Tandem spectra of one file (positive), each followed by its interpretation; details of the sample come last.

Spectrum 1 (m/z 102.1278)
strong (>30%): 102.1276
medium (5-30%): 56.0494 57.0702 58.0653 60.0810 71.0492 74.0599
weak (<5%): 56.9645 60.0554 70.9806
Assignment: The ion is C6H16N+. Class: Organonitrogen compounds. Confidence 1.00. Elutes at 14.8 min.
Annotated peaks: 57.0702 C4H9+ (loss of C2H7N); 58.0653 C3H8N+ (loss of C3H8); 60.0810 C3H10N+ (loss of C3H6); 102.1276 C6H16N+ precursor

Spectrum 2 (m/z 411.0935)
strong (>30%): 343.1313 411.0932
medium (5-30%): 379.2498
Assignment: Unassigned. Elutes at 14.8 min.

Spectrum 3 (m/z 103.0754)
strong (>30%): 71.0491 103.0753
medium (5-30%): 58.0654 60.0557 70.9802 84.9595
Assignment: Ion C5H11O2+, likely [M+H]+ of C5H10O2; structure open. Confidence 0.92. Elutes at 14.8 min.
Candidates for C5H10O2 [M+H]+, with the chance of each: 44% Methyl isobutyrate, COC(=O)C(C)C; 9% Methyl butyrate, CCCC(=O)OC; 47% other
Annotated peaks: 71.0491 C4H7O+ (loss of CH4O); 103.0753 C5H11O2+ precursor

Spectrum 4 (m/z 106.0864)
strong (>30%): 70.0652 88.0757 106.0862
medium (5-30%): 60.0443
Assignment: Diethanolamine, OCCNCCO; C4H11NO2, [M+H]+. No standard was run. Class: Organonitrogen compounds. Confidence 0.92. Elutes at 14.8 min.
Candidates for C4H11NO2 [M+H]+, with the chance of each: 92% Diethanolamine, OCCNCCO; 8% other
Annotated peaks: 60.0443 C2H6NO+ (loss of C2H6O); 70.0652 C4H8N+ (loss of 2 H2O); 88.0757 C4H10NO+ (loss of H2O); 106.0862 C4H12NO2+ precursor

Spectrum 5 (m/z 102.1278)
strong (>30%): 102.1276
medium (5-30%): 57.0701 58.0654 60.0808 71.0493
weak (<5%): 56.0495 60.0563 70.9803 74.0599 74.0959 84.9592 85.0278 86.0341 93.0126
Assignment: The ion is C6H16N+. Class: Organonitrogen compounds. Confidence 0.97. Elutes at 14.9 min.
Annotated peaks: 57.0701 C4H9+ (loss of C2H7N); 58.0654 C3H8N+ (loss of C3H8); 60.0808 C3H10N+ (loss of C3H6); 74.0959 C4H12N+ (loss of C2H4); 102.1276 C6H16N+ precursor

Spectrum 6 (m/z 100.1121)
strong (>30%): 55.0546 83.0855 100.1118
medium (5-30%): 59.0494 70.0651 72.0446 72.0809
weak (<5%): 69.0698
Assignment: The ion is C6H14N+. Confidence 1.00. Elutes at 14.9 min.
Annotated peaks: 55.0546 C4H7+ (loss of C2H7N); 69.0698 C5H9+ (loss of CH5N); 70.0651 C4H8N+ (loss of C2H6); 72.0809 C4H10N+ (loss of C2H4); 83.0855 C6H11+ (loss of NH3); 100.1118 C6H14N+ precursor

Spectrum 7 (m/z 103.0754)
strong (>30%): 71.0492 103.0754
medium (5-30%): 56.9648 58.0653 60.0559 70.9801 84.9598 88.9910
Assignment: Ion C5H11O2+, likely [M+H]+ of C5H10O2; structure open. Confidence 0.97. Elutes at 14.9 min.
Candidates for C5H10O2 [M+H]+, with the chance of each: 45% Methyl isobutyrate, COC(=O)C(C)C; 10% Methyl butyrate, CCCC(=O)OC; 45% other
Annotated peaks: 71.0492 C4H7O+ (loss of CH4O); 103.0754 C5H11O2+ precursor

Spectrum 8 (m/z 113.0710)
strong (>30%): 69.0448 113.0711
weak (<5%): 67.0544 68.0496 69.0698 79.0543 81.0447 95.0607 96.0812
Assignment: The ion is C5H9N2O+. May be an in-source fragment. Confidence 1.00. Elutes at 14.9 min.
Annotated peaks: 69.0448 C3H5N2+ (loss of C2H4O); 81.0447 C4H5N2+ (loss of CH4O); 95.0607 C5H7N2+ (loss of H2O); 113.0711 C5H9N2O+ precursor

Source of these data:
Organism or sample type: Mus musculus
MS platform: Q Exactive HF
Material: pancreatic islets
Dataset: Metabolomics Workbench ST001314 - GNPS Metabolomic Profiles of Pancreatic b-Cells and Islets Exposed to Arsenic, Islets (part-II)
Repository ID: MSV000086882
